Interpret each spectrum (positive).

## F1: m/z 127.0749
43.0176 (8, C2H3O+ (loss of C5H8O)), 43.0544 (35, C3H7+ (loss of C4H4O2)), 45.0419 (4), 53.0391 (15, C4H5+ (loss of C3H6O2)), 53.0598 (1), 55.0554 (8, C4H7+ (loss of C3H4O2)), 57.0707 (2), 60.0551 (3), 71.0864 (4), 77.0382 (4), 79.0536 (50, C6H7+ (loss of CH4O2)), 79.0954 (1), 81.0701 (100, C6H9+ (loss of CH2O2)), 81.1103 (2), 85.0502 (6), 99.0801 (2), 127.0718 (2)
Assignment: Composition C7H11O2+; not identified further. (p = 1.00). Eluted at 52.3 min.

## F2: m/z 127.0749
41.0396 (9, C3H5+ (loss of C4H6O2)), 42.0336 (4), 43.0194 (11), 43.0292 (7), 43.0554 (24, C3H7+ (loss of C4H4O2)), 53.0378 (2), 57.0706 (19, C4H9+ (loss of C3H2O2)), 66.0443 (5), 67.0541 (7, C5H7+ (loss of C2H4O2)), 67.0689 (1), 77.0380 (10, C6H5+ (loss of CH6O2)), 79.0542 (8, C6H7+ (loss of CH4O2)), 81.0706 (100, C6H9+ (loss of CH2O2)), 83.0612 (9), 85.0489 (5), 109.0672 (4)
Assignment: Composition C7H11O2+; not identified further. (p = 1.00). Eluted at 52.3 min.

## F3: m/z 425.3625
43.0548 (8), 57.0705 (55, C4H9+ from *CC(C)C), 71.0860 (100, C5H11+ from *CCC(C)C), 81.0699 (15, C6H9+), 85.1015 (52, C6H13+ from *CCCC(C)C), 109.0648 (17, C7H9O+), 127.0754 (17, C7H11O2+), 127.1483 (4, C9H19+ from *CCCCCCC(C)C), 155.0704 (81, C8H11O3+)
Assignment: C26H48O4, seen as [M+H]+. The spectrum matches DINCH, CC(C)CCCCCCOC(=O)C1CCCCC1C(=O)OCCCCCCC(C)C (MSI level 2). Isomers are not excluded. Eluted at 52.4 min.

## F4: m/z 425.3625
43.0550 (8), 57.0704 (56, C4H9+ from *CC(C)C), 71.0860 (100, C5H11+ from *CCC(C)C), 81.0700 (11, C6H9+), 85.1013 (52, C6H13+ from *CCCC(C)C), 109.0647 (13, C7H9O+), 127.0752 (16, C7H11O2+), 127.1483 (3, C9H19+ from *CCCCCCC(C)C), 155.0703 (82, C8H11O3+)
Assignment: [M+H]+, C26H48O4, CC(C)CCCCCCOC(=O)C1CCCCC1C(=O)OCCCCCCC(C)C, DINCH [level 2]. Eluted at 52.4 min.

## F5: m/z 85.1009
40.9695 (39), 41.0388 (38, C3H5+ (loss of C3H8)), 41.0619 (1), 42.0351 (31), 42.0587 (1), 43.0546 (100, C3H7+ (loss of C3H6)), 56.9657 (30), 56.9938 (2)
Assignment: Composition C6H13+; not identified further. (p = 0.99). Eluted at 52.5 min.

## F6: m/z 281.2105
43.0550 (91, C3H7+), 57.0708 (86, C4H9+), 71.0862 (100, C5H11+), 79.0554 (6, C6H7+), 81.0700 (92, C6H9+), 85.0300 (2), 85.1014 (32, C6H13+), 109.0647 (34, C7H9O+), 127.0751 (16, C7H11O2+), 135.0775 (2), 155.0717 (8), 206.8921 (1)
Assignment: Composition C17H29O3+; not identified further. (p = 0.99). Eluted at 52.5 min.

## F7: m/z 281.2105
41.0389 (7, C3H5+), 43.0549 (63, C3H7+), 57.0705 (80, C4H9+), 71.0860 (100, C5H11+), 79.0534 (2), 81.0701 (54, C6H9+), 85.1007 (22, C6H13+), 99.0800 (1), 109.0645 (23, C7H9O+), 123.0739 (1), 127.0748 (4), 155.0708 (22, C8H11O3+)
Assignment: Composition C17H29O3+; not identified further. (p = 0.99). Eluted at 52.5 min.

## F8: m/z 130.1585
41.0399 (45), 57.0705 (100, C4H9+ (loss of C4H11N)), 60.9372 (18), 84.0135 (7), 103.0567 (21)
Assignment: Composition C8H20N+; not identified further. Likely class: Organonitrogen compounds. (p = 0.99). Eluted at 52.6 min.

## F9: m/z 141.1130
42.0345 (100, C2H4N+ (loss of C4H9N3)), 44.0501 (23, C2H6N+ (loss of C4H7N3)), 58.0646 (21, C3H8N+ (loss of C3H5N3)), 69.0453 (4, C3H5N2+ (loss of C3H8N2)), 71.0602 (5, C3H7N2+ (loss of C3H6N2)), 83.0599 (9, C4H7N2+ (loss of C2H6N2)), 85.0755 (53, C4H9N2+ (loss of C2H4N2)), 98.0699 (7), 112.0875 (76, C5H10N3+ (loss of CH3N)), 141.1125 (7, C6H13N4+ precursor)
Assignment: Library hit: Methenamine; C6H12N4; [M+H]+; C1N2CN3CN1CN(C2)C3. Eluted at 52.6 min.

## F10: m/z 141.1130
42.0348 (100, C2H4N+ (loss of C4H9N3)), 44.0499 (10, C2H6N+ (loss of C4H7N3)), 55.9470 (5), 56.0492 (5), 69.0693 (6), 71.0603 (17, C3H7N2+ (loss of C3H6N2)), 85.0762 (50, C4H9N2+ (loss of C2H4N2)), 85.1102 (2), 98.0707 (8, C4H8N3+ (loss of C2H5N)), 112.0874 (36, C5H10N3+ (loss of CH3N)), 141.1139 (5, C6H13N4+ precursor)
Assignment: Neutral formula C6H12N4 ([M+H]+); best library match Methenamine, SMILES C1N2CN3CN1CN(C2)C3. Class: Organoheterocyclic compounds > Triazinanes. Eluted at 52.7 min.

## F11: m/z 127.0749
41.0389 (16, C3H5+ (loss of C4H6O2)), 43.0549 (14, C3H7+ (loss of C4H4O2)), 45.0340 (2), 66.0456 (2), 67.0525 (1), 79.0541 (13, C6H7+ (loss of CH4O2)), 80.0560 (5), 81.0698 (100, C6H9+ (loss of CH2O2)), 81.1119 (2), 85.0460 (3), 109.0624 (2), 109.1010 (7), 112.0911 (3)
Assignment: Composition C7H11O2+; not identified further. (p = 1.00). Eluted at 52.8 min.

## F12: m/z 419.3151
43.0540 (5, C3H7+), 57.0699 (44, C4H9+), 71.0857 (100, C5H11+), 85.1016 (22, C6H13+), 139.0155 (12), 139.0559 (1), 149.0222 (42), 149.0681 (1), 167.0335 (16, C8H7O4+), 360.8109 (4)
Assignment: Level 2: Bis(3,5,5-trimethylhexyl) phthalate | C26H42O4 | [M+H]+ | CC(CCOC(=O)c1ccccc1C(=O)OCCC(C)CC(C)(C)C)CC(C)(C)C Stereochemistry is not determined. Eluted at 52.9 min.

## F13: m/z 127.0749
41.0392 (24, C3H5+ (loss of C4H6O2)), 43.0187 (7, C2H3O+ (loss of C5H8O)), 43.0552 (26, C3H7+ (loss of C4H4O2)), 53.0388 (19, C4H5+ (loss of C3H6O2)), 57.0691 (7, C4H9+ (loss of C3H2O2)), 57.9339 (4), 79.0541 (19, C6H7+ (loss of CH4O2)), 81.0704 (100, C6H9+ (loss of CH2O2)), 81.1111 (2), 85.0638 (7, C5H9O+ (loss of C2H2O)), 85.9736 (4), 86.9973 (2), 109.0650 (8, C7H9O+ (loss of H2O))
Assignment: Composition C7H11O2+; not identified further. (p = 1.00). Eluted at 52.9 min.

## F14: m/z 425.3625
43.0550 (8), 57.0704 (57, C4H9+ from *CC(C)C), 71.0860 (100, C5H11+ from *CCC(C)C), 81.0700 (11, C6H9+), 85.1013 (51, C6H13+ from *CCCC(C)C), 109.0649 (12, C7H9O+), 127.0756 (15, C7H11O2+), 127.1480 (4, C9H19+ from *CCCCCCC(C)C), 155.0704 (84, C8H11O3+)
Assignment: Level 2: DINCH | C26H48O4 | [M+H]+ | CC(C)CCCCCCOC(=O)C1CCCCC1C(=O)OCCCCCCC(C)C Stereochemistry is not determined. Eluted at 53.0 min.

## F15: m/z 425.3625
43.0546 (6), 57.0703 (58, C4H9+ from *CC(C)C), 71.0857 (100, C5H11+ from *CCC(C)C), 81.0699 (13, C6H9+), 85.1012 (53, C6H13+ from *CCCC(C)C), 109.0646 (17, C7H9O+), 127.0752 (15, C7H11O2+), 127.1475 (5, C9H19+ from *CCCCCCC(C)C), 155.0699 (84, C8H11O3+)
Assignment: Level 2: DINCH | C26H48O4 | [M+H]+ | C1CCCC(C(=O)OCCCCCCC(C)C)C1C(=O)OCCCCCCC(C)C. Eluted at 53.0 min.

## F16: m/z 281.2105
41.0389 (2), 43.0547 (54, C3H7+), 57.0705 (100, C4H9+), 71.0859 (77, C5H11+), 81.0700 (64, C6H9+), 81.1108 (2), 85.1010 (16, C6H13+), 99.0735 (1), 109.0647 (26, C7H9O+), 127.0750 (17, C7H11O2+), 135.0798 (5, C9H11O+), 155.0544 (3), 155.0716 (4), 180.1666 (2)
Assignment: Composition C17H29O3+; not identified further. (p = 0.99). Eluted at 53.1 min.

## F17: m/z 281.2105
43.0548 (45, C3H7+), 57.0702 (100, C4H9+), 71.0857 (77, C5H11+), 81.0701 (55, C6H9+), 81.1104 (1), 85.1013 (22, C6H13+), 97.1017 (2), 109.0648 (25, C7H9O+), 127.0757 (9, C7H11O2+), 155.0693 (4)
Assignment: Composition C17H29O3+; not identified further. (p = 0.99). Eluted at 53.1 min.

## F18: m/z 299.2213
57.0704 (22, C4H9+), 81.0704 (70, C6H9+), 88.0371 (4), 109.0664 (46), 109.1000 (5), 127.0761 (42, C7H11O2+), 127.1154 (3), 153.1239 (7), 155.0708 (100, C8H11O3+), 155.1314 (3), 156.9650 (2), 225.8044 (4), 255.8498 (6), 282.2765 (6), 282.3002 (2)
Assignment: Likely formula C17H30O4 ([M+H]+, ion C17H31O4+). (p = 0.95). Eluted at 53.1 min.
Candidates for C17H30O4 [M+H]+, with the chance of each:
- 2-(7-methyloctoxycarbonyl)cyclohexane-1-carboxylic acid, CC(C)CCCCCCOC(=O)C1CCCCC1C(=O)O (in silico), p=7%
- Mono-isononyl-cyclohexane-1,2-dicarboxylate, CCCCC(C)CCCOC(=O)C1CCCCC1C(=O)O, p=5%
- something else, p=88%

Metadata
Organism: Homo sapiens
MS platform: 6545 Q-TOF LC/MS
Sample: blank or medium control
Data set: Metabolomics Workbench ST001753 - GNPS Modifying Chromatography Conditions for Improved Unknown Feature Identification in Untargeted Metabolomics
